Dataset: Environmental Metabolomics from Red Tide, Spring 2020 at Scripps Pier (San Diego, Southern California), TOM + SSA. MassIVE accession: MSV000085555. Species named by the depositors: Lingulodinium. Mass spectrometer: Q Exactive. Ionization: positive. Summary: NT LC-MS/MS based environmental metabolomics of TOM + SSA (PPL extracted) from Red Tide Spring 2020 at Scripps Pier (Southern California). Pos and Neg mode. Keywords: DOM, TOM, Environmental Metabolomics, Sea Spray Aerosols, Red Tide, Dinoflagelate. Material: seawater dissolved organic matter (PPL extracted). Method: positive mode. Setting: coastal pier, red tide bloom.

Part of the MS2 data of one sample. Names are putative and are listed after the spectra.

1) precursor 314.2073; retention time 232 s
- 86.0969:257 C5H12N+
- 130.0862:1000 C6H12NO2+
- 157.1334:210 C8H17N2O+
- 185.1283:38
2) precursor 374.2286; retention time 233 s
- 84.0450:43 C4H6NO+
- 84.0813:57 C5H10N+
- 86.0969:1000 C5H12N+
- 87.1002:44
- 102.0553:386 C4H8NO2+
- 116.0708:36
- 120.0809:66
- 129.1023:55 C6H13N2O+
- 162.0760:681 C6H12NO4+
- 185.1648:844 C10H21N2O+
- 197.1285:34
- 213.1596:235 C11H21N2O2+
- 215.1389:39
- 261.1439:54
3) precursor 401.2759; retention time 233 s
- 84.0450:71 C4H6NO+
- 84.0813:111 C5H10N+
- 86.0969:1000 C5H12N+
- 104.0709:174 C4H10NO2+
- 116.0708:79 C5H10NO2+
- 120.0809:55
- 129.1023:100 C6H13N2O+
- 143.1179:74 C7H15N2O+
- 175.1077:202 C7H15N2O3+
- 185.1648:188 C10H21N2O+
- 189.1232:130 C8H17N2O3+
- 199.1804:364 C11H23N2O+
- 213.1596:107 C11H21N2O2+
- 227.1752:160 C12H23N2O2+
4) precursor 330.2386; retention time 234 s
- 86.0969:1000 C5H12N+
- 104.0709:41 C4H10NO2+
- 199.1803:434 C11H23N2O+
- 217.1544:107 C10H21N2O3+
- 227.1751:157 C12H23N2O2+
5) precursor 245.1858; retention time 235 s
- 86.0969:480 C5H12N+
- 146.1175:1000 C7H16NO2+ (C5H9NO lost)
- 185.1648:51 C10H21N2O+ (C2H4O2 lost)
- 245.1858:102 precursor
6) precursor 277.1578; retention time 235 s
- 86.0969:792 C5H12N+
- 104.0532:281 C4H10NS+
- 116.0708:33
- 147.0473:287 C6H11O2S+
- 164.0738:1000 C6H14NO2S+
- 169.1333:108 C9H17N2O+
- 217.1367:46 C10H21N2OS+ (C2H4O2 lost)
- 277.1571:86 precursor
7) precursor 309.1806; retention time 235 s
- 86.0969:1000 C5H12N+
- 119.0493:44 C8H7O+
- 136.0756:411 C8H10NO+
- 137.0596:133 C8H9O2+
- 147.0439:52 C9H7O2+
- 179.0701:457 C10H11O3+
- 196.0967:886 C10H14NO3+
- 309.1804:56 precursor
8) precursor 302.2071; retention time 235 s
- 86.0969:1000 C5H12N+
- 129.1023:91 C6H13N2O+
- 132.1019:253 C6H14NO2+
- 143.1179:198 C7H15N2O+
- 171.1127:177 C8H15N2O2+
- 189.1233:260 C8H17N2O3+
- 302.2096:80 precursor
9) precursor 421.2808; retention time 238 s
- 84.0449:113 C4H6NO+
- 84.0813:578 C5H10N+
- 86.0969:336 C5H12N+
- 120.0809:452
- 129.1023:1000 C6H13N2O+
- 144.0655:388 C6H10NO3+
- 161.0920:418 C6H13N2O3+
- 180.1018:84 C10H14NO2+
- 197.1647:52 C11H21N2O+
- 233.1646:128 C14H21N2O+
- 242.1860:75 C12H24N3O2+
- 293.1855:64
- 308.1599:45
- 421.2795:123 precursor
10) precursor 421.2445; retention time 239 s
- 84.0450:59 C4H6NO+
- 84.0813:579 C5H10N+
- 86.0969:237 C5H12N+
- 101.1077:39
- 120.0809:309
- 129.1022:1000 C6H13N2O+
- 144.0654:186 C6H10NO3+
- 161.0919:206 C6H13N2O3+
- 180.1017:92 C10H14NO2+
- 197.1647:54 C11H21N2O+
- 233.1646:82 C14H21N2O+
- 242.1860:76 C12H24N3O2+
- 293.1855:57
11) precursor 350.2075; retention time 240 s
- 86.0969:605 C5H12N+
- 120.0809:1000
- 203.1390:32
- 219.1490:142 C13H19N2O+
- 233.1647:505 C14H21N2O+
- 237.1231:91 C12H17N2O3+
- 247.1439:33
- 261.1595:95 C15H21N2O2+ (C3H7NO2 lost)
12) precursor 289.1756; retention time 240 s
- 84.0450:382 C4H6NO+
- 86.0969:1000 C5H12N+
- 98.0604:208 C5H8NO+
- 116.0708:95 C5H10NO2+
- 120.0809:53
- 144.0655:132 C6H10NO3+
- 146.1175:848 C7H16NO2+
- 197.1284:147 C10H17N2O2+ (C3H8O3 lost)
- 211.1440:261 C11H19N2O2+ (C2H6O3 lost)
- 212.1280:92 C11H18NO3+ (C2H7NO2 lost)
- 257.1497:58 C12H21N2O4+ (CH4O lost)
- 271.1651:352 C13H23N2O4+ (H2O lost)
- 272.1491:115 C13H22NO5+ (NH3 lost)
- 289.1772:88 precursor
13) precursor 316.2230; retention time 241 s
- 86.0969:1000 C5H12N+
- 132.1019:187 C6H14NO2+
- 157.1334:648 C8H17N2O+
- 185.1283:344 C9H17N2O2+
- 203.1389:165 C9H19N2O3+
14) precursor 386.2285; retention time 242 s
- 84.0449:97 C4H6NO+
- 84.0813:93 C5H10N+
- 86.0969:439 C5H12N+
- 103.0393:104 C4H7O3+
- 116.0708:127 C5H10NO2+
- 117.0548:275 C5H9O3+
- 129.1023:101 C6H13N2O+
- 130.0863:112 C6H12NO2+
- 144.0655:136 C6H10NO3+
- 176.0917:544 C7H14NO4+
- 183.1491:202 C10H19N2O+
- 211.1439:156 C11H19N2O2+
- 273.1443:1000 C12H21N2O5+
- 386.2294:131 precursor
15) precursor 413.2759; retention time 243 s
- 86.0969:869 C5H12N+
- 98.0604:94 C5H8NO+
- 130.0863:489 C6H12NO2+
- 169.1334:413 C9H17N2O+
- 183.1491:1000 C10H19N2O+
- 185.1648:134 C10H21N2O+
- 197.1284:299 C10H17N2O2+
- 201.1233:230 C9H17N2O3+
- 203.1389:249 C9H19N2O3+
- 211.1440:863 C11H19N2O2+
- 213.1595:115 C11H21N2O2+
- 300.1916:555 C14H26N3O4+
- 310.2119:91
- 413.2757:347 precursor
16) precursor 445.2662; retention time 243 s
- 84.0813:92 C5H10N+
- 86.0969:1000 C5H12N+
- 102.0553:149 C4H8NO2+
- 116.0708:107 C5H10NO2+
- 120.0808:90
- 129.1023:99 C6H13N2O+
- 162.0760:91 C6H12NO4+
- 183.1127:132 C9H15N2O2+
- 185.1649:101 C10H21N2O+
- 199.1803:198 C11H23N2O+
- 215.1389:172 C10H19N2O3+
- 219.0975:130 C8H15N2O5+
- 227.1751:103 C12H23N2O2+
- 243.1335:184 C11H19N2O4+
17) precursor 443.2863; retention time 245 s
- 84.0450:130 C4H6NO+
- 84.0813:193 C5H10N+
- 86.0970:1000 C5H12N+
- 102.0553:102 C4H8NO2+
- 116.0709:167 C5H10NO2+
- 120.0809:110
- 129.1024:190 C6H13N2O+
- 130.0863:285 C6H12NO2+
- 143.1179:107 C7H15N2O+
- 183.1492:690 C10H19N2O+
- 211.1440:618 C11H19N2O2+
- 217.1181:102 C9H17N2O4+
- 330.2022:174 C15H28N3O5+
- 443.2879:180 precursor
18) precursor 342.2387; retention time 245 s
- 86.0970:238 C5H12N+
- 130.0863:1000 C6H12NO2+
- 183.1492:33
- 185.1648:180 C10H21N2O+
- 213.1597:44 C11H21N2O2+
- 229.1546:187 C11H21N2O3+
19) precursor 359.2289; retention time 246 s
- 84.0449:38
- 84.0813:54 C5H10N+
- 86.0969:283 C5H12N+
- 87.0557:47 C3H7N2O+
- 116.0708:37
- 120.0809:34
- 127.0866:178 C6H11N2O+
- 129.1023:60 C6H13N2O+
- 141.1022:248 C7H13N2O+
- 146.1175:162 C7H16NO2+
- 169.0971:229 C8H13N2O2+
- 186.1236:1000 C8H16N3O2+
- 214.1184:266 C9H16N3O3+
- 325.1756:54
20) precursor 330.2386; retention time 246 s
- 86.0969:1000 C5H12N+
- 104.0709:51 C4H10NO2+
- 171.1491:63 C9H19N2O+
- 199.1803:562 C11H23N2O+
- 217.1545:94 C10H21N2O3+
- 227.1752:187 C12H23N2O2+

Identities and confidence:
1 (314.2073): Ion C15H28N3O4+, likely [M+H]+ of C15H27N3O4; structure open.
2 (374.2286): Ion C17H32N3O6+, likely [M+H]+ of C17H31N3O6; structure open.
3 (401.2759): Ion C19H37N4O5+, likely [M+H]+ of C19H36N4O5; structure open.
4 (330.2386): Ion C16H32N3O4+, likely [M+H]+ of C16H31N3O4; structure open.
5 (245.1858): Ion C12H25N2O3+, likely [M+H]+ of C12H24N2O3; structure open.
Ranked candidates for C12H24N2O3 [M+H]+: 0.12 COC(=O)C(CC(C)C)NC(=O)C(N)C(C)C; 0.88 something else
6 (277.1578): Ion C12H25N2O3S+, likely [M+H]+ of C12H24N2O3S; structure open.
Ranked candidates for C12H24N2O3S [M+H]+: 0.12 COC(=O)C(CCSC)NC(=O)C(N)CC(C)C (in silico); 0.88 something else
7 (309.1806): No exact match. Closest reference: Ile-Tyr, CCC(C)C(N)C(=O)NC(Cc1ccc(O)cc1)C(=O)O ([M+H]+ 295.1652), shifted by +14.0157 (+CH2). 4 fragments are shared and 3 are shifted. Formula C16H24N2O4, [M+H]+. Reads as one more CH2 (methylated form or homolog). The scaffold is a hypothesis.
8 (302.2071): Ion C14H28N3O4+, likely [M+H]+ of C14H27N3O4; structure open.
9 (421.2808): Ion C22H37N4O4+, likely [M+H]+ of C22H36N4O4; structure open.
Ranked candidates for C22H36N4O4 [M+H]+: 0.07 COC(=O)C(Cc1ccccc1)NC(=O)C(CC(C)C)NC(=O)C(N)CCCCN (in silico); 0.03 COC(=O)C(CC(C)C)NC(=O)C(Cc1ccccc1)NC(=O)C(N)CCCCN (in silico); 0.90 something else
10 (421.2445): Ion C21H33N4O5+, likely [M+H]+ of C21H32N4O5; structure open.
11 (350.2075): Ion C18H28N3O4+, likely [M+H]+ of C18H27N3O4; structure open.
Ranked candidates for C18H27N3O4 [M+H]+: 0.06 Leu-Phe-Ala, CC(C)CC(N)C(=O)NC(Cc1ccccc1)C(=O)NC(C)C(=O)O; 0.04 Phe-Leu-Ala, CC(C)CC(NC(=O)C(N)Cc1ccccc1)C(=O)NC(C)C(=O)O; 0.90 something else
12 (289.1756): Ion C13H25N2O5+, likely [M+H]+ of C13H24N2O5; structure open. Likely class: Carboxylic acids and derivatives.
13 (316.2230): Ion C15H30N3O4+, likely [M+H]+ of C15H29N3O4; structure open.
Ranked candidates for C15H29N3O4 [M+H]+: 0.13 Leu-Ala-Leu, CC(C)CC(N)C(=O)NC(C)C(=O)NC(CC(C)C)C(=O)O; 0.87 something else
14 (386.2285): Ion C18H32N3O6+, likely [M+H]+ of C18H31N3O6; structure open.
15 (413.2759): Ion C20H37N4O5+, likely [M+H]+ of C20H36N4O5; structure open. Likely class: Polypeptides.
16 (445.2662): Ion C20H37N4O7+, likely [M+H]+ of C20H36N4O7; structure open.
17 (443.2863): Ion C21H39N4O6+, likely [M+H]+ of C21H38N4O6; structure open. Likely class: Polypeptides.
Ranked candidates for C21H38N4O6 [M+H]+: 0.04 CC(C)CC(N)C(=O)N1CCCC1C(=O)NC(CC(C)C)C(=O)NC(C(=O)O)C(C)O (in silico); 0.03 CCC(C)C(N)C(=O)N1CCCC1C(=O)NC(C(=O)NC(C(=O)O)C(C)O)C(C)CC (in silico); 0.03 CCC(C)C(N)C(=O)N1CCCC1C(=O)NC(CC(C)C)C(=O)NC(C(=O)O)C(C)O (in silico); 0.90 something else
18 (342.2387): Ion formula C17H32N3O4+; adduct and structure open. Likely class: Carboxylic acids and derivatives. Possibly formed in the source.
19 (359.2289): Ion C16H31N4O5+, likely [M+H]+ of C16H30N4O5; structure open.
20 (330.2386): Ion C16H32N3O4+, likely [M+H]+ of C16H31N3O4; structure open.
